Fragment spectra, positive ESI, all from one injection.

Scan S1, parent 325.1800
57.071 9 C4H9+
99.044 5 C5H7O2+
109.029 40 C6H5O2+
141.055 29 C7H9O3+ loss of C14H16
149.023 62 C8H5O3+ loss of C13H20
150.027 7
169.049 81
187.060 8
209.044 19
209.132 100 C16H17+ loss of C5H8O3
221.133 9 C17H17+ loss of C4H8O3
223.148 7 C17H19+ loss of C4H6O3
235.148 7 C18H19+ loss of C3H6O3
237.164 37 C18H21+ loss of C3H4O3
247.148 12 C19H19+ loss of C2H6O3
251.179 5
253.159 5 C18H21O+ loss of C3H4O2
261.163 8
265.122 6
265.159 85 C19H21O+ loss of C2H4O2
266.165 9
279.174 24 C20H23O+ loss of CH2O2
283.169 62 C19H23O2+ loss of C2H2O
289.160 5 C21H21O+ loss of 2 H2O
293.101 6
297.185 29 C20H25O2+ loss of CO
307.169 43 C21H23O2+ loss of H2O
325.180 88 C21H25O3+ precursor
Result: Ion formula C21H25O3+; adduct and structure open. Observed at 2141 s.

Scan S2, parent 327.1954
98.985 14
109.029 10 C6H5O2+
141.055 6 C7H9O3+ loss of C14H18
145.101 4 C11H13+ loss of C10H14O3
169.050 16
173.132 6 C13H17+ loss of C8H10O3
174.992 4
183.117 4 C14H15+ loss of C7H12O3
187.148 12 C14H19+ loss of C7H8O3
197.133 5 C15H17+ loss of C6H10O3
209.133 5 C16H17+ loss of C5H10O3
211.148 6 C16H19+ loss of C5H8O3
225.164 6 C17H21+ loss of C4H6O3
227.179 6 C17H23+ loss of C4H4O3
237.164 5 C18H21+ loss of C3H6O3
239.179 19 C18H23+ loss of C3H4O3
249.164 9 C19H21+ loss of C2H6O3
253.195 8 C19H25+ loss of C2H2O3
263.179 7 C20H23+ loss of CH2O2 + H2O
267.174 49 C19H23O+ loss of C2H4O2
268.182 16 C19H24O+•
271.169 5 C18H23O2+ loss of C3H4O
281.190 20 C20H25O+ loss of CH2O2
281.226 4
299.201 5 C20H27O2+ loss of CO
309.185 19 C21H25O2+ loss of H2O
309.221 14
327.195 100 C21H27O3+ precursor
Result: Ion formula C21H27O3+; adduct and structure open. Observed at 2143 s.

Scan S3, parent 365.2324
81.070 24 C6H9+
88.076 46
93.070 22 C7H9+
95.086 46 C7H11+
107.086 30 C8H11+
109.101 24 C8H13+
111.081 31 C7H11O+
121.101 41 C9H13+
123.117 100 C9H15+
133.101 28 C10H13+
135.117 36 C10H15+
139.112 56 C9H15O+
145.101 29 C11H13+
147.117 52 C11H15+
149.132 31 C11H17+
159.117 23 C12H15+
161.096 43 C11H13O+
187.075 70 C12H11O2+ loss of C9H22O3
189.091 75 C12H13O2+ loss of C9H20O3
191.107 42 C12H15O2+ loss of C9H18O3
213.127 22
215.179 29 C16H23+ loss of C5H10O5
231.138 36 C15H19O2+ loss of C6H14O3
241.122 28
243.138 22
283.206 26 C20H27O+ loss of CH6O4
311.200 63 C21H27O2+ loss of 3 H2O
323.055 51
Result: C21H33O5+; most likely C21H32O5 as [M+H]+. No structure assigned. Observed at 2145 s.

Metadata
Species: Aspergillus nidulans
Instrument: Q Exactive
Preparation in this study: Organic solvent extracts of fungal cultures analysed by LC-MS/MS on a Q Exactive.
Strain: FGSC A4
Extract: organic solvent extract
Genotype: wild type
Project: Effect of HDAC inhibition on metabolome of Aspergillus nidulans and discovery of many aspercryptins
